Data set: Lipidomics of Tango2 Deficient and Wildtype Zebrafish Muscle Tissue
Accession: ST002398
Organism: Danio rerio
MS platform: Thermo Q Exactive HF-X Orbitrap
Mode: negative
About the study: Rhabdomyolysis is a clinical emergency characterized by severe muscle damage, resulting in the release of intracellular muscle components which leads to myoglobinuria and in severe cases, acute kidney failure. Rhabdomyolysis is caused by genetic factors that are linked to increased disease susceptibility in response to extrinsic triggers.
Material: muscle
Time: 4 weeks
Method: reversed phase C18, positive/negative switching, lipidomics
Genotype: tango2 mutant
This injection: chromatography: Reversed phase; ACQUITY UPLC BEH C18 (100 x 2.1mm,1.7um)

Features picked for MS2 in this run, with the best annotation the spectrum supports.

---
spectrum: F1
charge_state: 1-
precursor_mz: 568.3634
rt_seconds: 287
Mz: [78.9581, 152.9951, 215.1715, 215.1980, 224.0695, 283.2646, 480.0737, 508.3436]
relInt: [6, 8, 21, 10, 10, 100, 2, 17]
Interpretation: Fragments are those of a lysophosphatidylcholine. Mass fits LPC 18:0, C26H54NO7P, as [M+HCOO]-.
Fragment ions: m/z 508.3436 C25H51NO7P-; m/z 283.2646 C18H35O2-; m/z 224.0695 C7H15NO5P-

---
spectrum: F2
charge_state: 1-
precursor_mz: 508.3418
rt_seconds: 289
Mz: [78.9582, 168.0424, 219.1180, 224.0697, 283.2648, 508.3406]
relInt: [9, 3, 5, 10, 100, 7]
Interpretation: Likely formula C25H52NO7P ([M-H]-, ion C25H51NO7P-). Estimated probability 0.99.
Fragment ions: m/z 508.3406 C25H51NO7P- (precursor); m/z 283.2648 C18H35O2-; m/z 224.0697 C7H15NO5P-; m/z 219.1180 C17H15-
Candidates for C25H52NO7P [M-H]-, with the chance of each: CCCCCCCCCCCCCCCCCC(=O)OCC(O)COP(=O)(O)OCCN(C)C, p=0.47; not listed, p=0.53

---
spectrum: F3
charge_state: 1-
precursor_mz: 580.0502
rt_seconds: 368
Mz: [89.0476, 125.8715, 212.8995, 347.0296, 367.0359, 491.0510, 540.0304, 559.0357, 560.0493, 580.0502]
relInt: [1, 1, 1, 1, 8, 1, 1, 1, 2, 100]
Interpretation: Formula only (level 4): C24H13F2N7O7S, [M-H]-.
Fragment ions: m/z 580.0502 C24H12F2N7O7S- (precursor); m/z 540.0304 C22H10F2N6O7S-•; m/z 491.0510 C23H11F2N5O4S-•

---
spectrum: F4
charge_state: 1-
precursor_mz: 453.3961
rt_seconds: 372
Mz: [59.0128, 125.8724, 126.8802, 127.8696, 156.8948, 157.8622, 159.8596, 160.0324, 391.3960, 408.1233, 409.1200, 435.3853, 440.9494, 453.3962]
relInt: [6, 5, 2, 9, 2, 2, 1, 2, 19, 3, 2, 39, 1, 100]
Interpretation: Likely formula C28H54O4 ([M-H]-, ion C28H53O4-). Class: Fatty Acyls. Estimated probability 0.97.
Fragment ions: m/z 453.3962 C28H53O4- (precursor); m/z 435.3853 C28H51O3-; m/z 391.3960 C27H51O-

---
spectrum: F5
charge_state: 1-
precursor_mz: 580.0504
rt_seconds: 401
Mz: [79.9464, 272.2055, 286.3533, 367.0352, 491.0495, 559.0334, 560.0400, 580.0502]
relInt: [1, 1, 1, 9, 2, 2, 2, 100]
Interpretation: Unassigned.

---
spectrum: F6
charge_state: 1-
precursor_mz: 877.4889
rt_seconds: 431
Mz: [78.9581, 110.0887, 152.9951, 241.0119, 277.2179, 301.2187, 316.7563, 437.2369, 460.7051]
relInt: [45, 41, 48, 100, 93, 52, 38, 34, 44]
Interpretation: phosphatidylinositol; PI 18:3_20:5; C47H75O13P; [M-H]-.
Fragment ions: m/z 437.2369 C27H33O5-; m/z 301.2187 C20H29O2-; m/z 277.2179 C18H29O2-; m/z 241.0119 C6H10O8P-

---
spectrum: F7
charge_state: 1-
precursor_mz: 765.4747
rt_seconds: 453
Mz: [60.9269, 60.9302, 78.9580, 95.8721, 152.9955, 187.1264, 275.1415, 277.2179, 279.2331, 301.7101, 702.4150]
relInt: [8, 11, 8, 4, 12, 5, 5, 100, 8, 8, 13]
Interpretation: phosphatidylglycerol (or its isomer BMP); PG 18:3_18:3; C42H71O10P; [M-H]-.
Fragment ions: m/z 279.2331 C18H31O2-; m/z 277.2179 C18H29O2-; m/z 152.9955 C3H6O5P-

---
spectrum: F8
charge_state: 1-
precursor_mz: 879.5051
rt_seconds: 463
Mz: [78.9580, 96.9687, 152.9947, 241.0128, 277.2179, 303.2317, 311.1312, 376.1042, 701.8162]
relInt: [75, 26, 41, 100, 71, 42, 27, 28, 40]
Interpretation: Likely formula C47H77O13P ([M-H]-, ion C47H76O13P-). Estimated probability 0.94.
Fragment ions: m/z 311.1312 C19H19O4-; m/z 277.2179 C18H29O2-; m/z 241.0128 C6H10O8P-

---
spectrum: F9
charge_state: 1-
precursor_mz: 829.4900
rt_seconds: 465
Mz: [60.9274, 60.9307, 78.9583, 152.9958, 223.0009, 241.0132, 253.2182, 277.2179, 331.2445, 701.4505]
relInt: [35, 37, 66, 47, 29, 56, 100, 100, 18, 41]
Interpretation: [M-H]- of PI 16:1_18:3, C43H75O13P (rule-based lipid annotation).
Fragment ions: m/z 331.2445 C25H31-; m/z 277.2179 C18H29O2-; m/z 253.2182 C16H29O2-; m/z 241.0132 C6H10O8P-; m/z 152.9958 C3H6O5P-

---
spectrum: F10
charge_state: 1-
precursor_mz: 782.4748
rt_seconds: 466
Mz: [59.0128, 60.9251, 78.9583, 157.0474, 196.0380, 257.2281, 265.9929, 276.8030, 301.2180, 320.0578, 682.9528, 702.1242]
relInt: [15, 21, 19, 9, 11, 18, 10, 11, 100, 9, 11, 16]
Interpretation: Level 3: PE 20:5_20:5 | C45H70NO8P | [M-H]-. Chain lengths come from the fragments; sn-positions and double-bond positions are open.
Fragment ions: m/z 320.0578 C18H10NO5-; m/z 301.2180 C20H29O2-; m/z 257.2281 C19H29-; m/z 196.0380 C5H11NO5P-

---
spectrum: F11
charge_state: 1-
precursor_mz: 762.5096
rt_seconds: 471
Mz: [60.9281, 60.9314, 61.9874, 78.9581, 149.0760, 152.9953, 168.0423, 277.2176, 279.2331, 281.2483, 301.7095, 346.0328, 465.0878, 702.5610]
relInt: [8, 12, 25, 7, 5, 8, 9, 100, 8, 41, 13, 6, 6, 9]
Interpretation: The ion is C43H73NO8P-. Estimated probability 1.00.
Fragment ions: m/z 279.2331 C18H31O2-; m/z 277.2176 C18H29O2-

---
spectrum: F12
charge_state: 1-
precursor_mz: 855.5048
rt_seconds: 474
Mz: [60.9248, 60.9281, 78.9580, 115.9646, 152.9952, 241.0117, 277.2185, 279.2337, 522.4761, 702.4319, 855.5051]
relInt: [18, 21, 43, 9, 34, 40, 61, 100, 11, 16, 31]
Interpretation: Head-group and chain ions give phosphatidylinositol: PI 18:2_18:3, C45H77O13P, [M-H]-.
Fragment ions: m/z 855.5051 C45H76O13P- (precursor); m/z 702.4319 C40H63O8P-•; m/z 279.2337 C18H31O2-; m/z 277.2185 C18H29O2-
